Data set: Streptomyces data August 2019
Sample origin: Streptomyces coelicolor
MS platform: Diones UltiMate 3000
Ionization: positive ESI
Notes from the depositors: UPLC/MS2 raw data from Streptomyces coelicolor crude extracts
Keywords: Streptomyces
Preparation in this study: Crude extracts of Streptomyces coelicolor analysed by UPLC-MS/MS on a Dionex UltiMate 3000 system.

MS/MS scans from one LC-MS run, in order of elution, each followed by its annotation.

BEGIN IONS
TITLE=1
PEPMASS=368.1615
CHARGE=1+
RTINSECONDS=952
368.1600 999 C20H22N3O4+ (precursor)
262.1327 396 C17H16N3+ (C3H6O4 lost)
161.0703 297 C9H9N2O+
350.1497 297 C20H20N3O3+ (H2O lost)
130.0650 249 C9H8N+
280.1432 212 C17H18N3O+ (C3H4O3 lost)
145.0760 181 C9H9N2+
172.0753 162 C11H10NO+ (C9H12N2O3 lost)
233.1076 153 C16H13N2+ (C4H9NO4 lost)
245.1075 148 C17H13N2+ (C3H9NO4 lost)
179.0811 145 C9H11N2O2+ (C11H11NO2 lost)
133.0756 139 C8H9N2+
190.0850 130 C11H12NO2+ (C9H10N2O2 lost)
163.0859 101 C9H11N2O+
249.1260 91 C18H17O+ (C2H5N3O3 lost)
148.9612 67
91.8777 63
168.8768 57
END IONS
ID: Composition C20H22N3O4+; not identified further.

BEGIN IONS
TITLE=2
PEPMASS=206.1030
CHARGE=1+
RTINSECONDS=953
73.0291 999 C3H5O2+ (C5H11NO3 lost)
160.0964 829 C7H14NO3+ (CH2O2 lost)
206.1018 413 C8H16NO5+ (precursor)
88.0761 169 C4H10NO+ (C4H6O4 lost)
114.0914 90 C6H12NO+ (C2H4O4 lost)
134.0806 48 C5H12NO3+ (C3H4O2 lost)
70.0658 32
188.0906 23
END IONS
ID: Ion C8H16NO5+, likely [M+H]+ of C8H15NO5; structure open. Class: Carboxylic acids and derivatives.
Candidates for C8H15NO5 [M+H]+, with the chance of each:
- 0.12 O=COCCN(CCO)CCOC=O (in silico)
- 0.88 other

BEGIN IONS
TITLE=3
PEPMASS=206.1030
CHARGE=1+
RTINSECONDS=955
73.0291 999 C3H5O2+ (C5H11NO3 lost)
160.0964 779 C7H14NO3+ (CH2O2 lost)
206.1018 390 C8H16NO5+ (precursor)
88.0762 128 C4H10NO+ (C4H6O4 lost)
114.0913 93 C6H12NO+ (C2H4O4 lost)
134.0810 59 C5H12NO3+ (C3H4O2 lost)
70.0657 38
188.0919 34
132.1018 30
71.0465 22
END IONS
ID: Ion C8H16NO5+, likely [M+H]+ of C8H15NO5; structure open. Class: Carboxylic acids and derivatives.
Candidates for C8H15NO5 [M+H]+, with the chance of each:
- 0.12 O=COCCN(CCO)CCOC=O (in silico)
- 0.88 other

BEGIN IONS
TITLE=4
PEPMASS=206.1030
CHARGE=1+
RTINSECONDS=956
73.0290 999 C3H5O2+ (C5H11NO3 lost)
160.0964 731 C7H14NO3+ (CH2O2 lost)
206.1015 391 C8H16NO5+ (precursor)
88.0762 132 C4H10NO+ (C4H6O4 lost)
114.0913 83 C6H12NO+ (C2H4O4 lost)
91.8847 27
70.0657 26
188.0899 25
116.1384 21
147.1920 20
END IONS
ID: Ion C8H16NO5+, likely [M+H]+ of C8H15NO5; structure open. Class: Carboxylic acids and derivatives.
Candidates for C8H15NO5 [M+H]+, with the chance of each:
- 0.12 O=COCCN(CCO)CCOC=O (in silico)
- 0.88 other

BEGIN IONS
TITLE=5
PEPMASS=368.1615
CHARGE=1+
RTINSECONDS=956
368.1595 999 C20H22N3O4+ (precursor)
262.1335 495 C17H16N3+ (C3H6O4 lost)
161.0701 360 C9H9N2O+
245.1064 260 C17H13N2+ (C3H9NO4 lost)
130.0649 256 C9H8N+
350.1480 209 C20H20N3O3+ (H2O lost)
172.0747 196 C11H10NO+ (C9H12N2O3 lost)
145.0756 195 C9H9N2+
179.0809 163 C9H11N2O2+ (C11H11NO2 lost)
280.1427 158 C17H18N3O+ (C3H4O3 lost)
133.0766 152 C8H9N2+
233.1080 148 C16H13N2+ (C4H9NO4 lost)
190.0854 77 C11H12NO2+ (C9H10N2O2 lost)
244.7433 70
151.0857 67 C8H11N2O+
END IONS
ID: Composition C20H22N3O4+; not identified further.
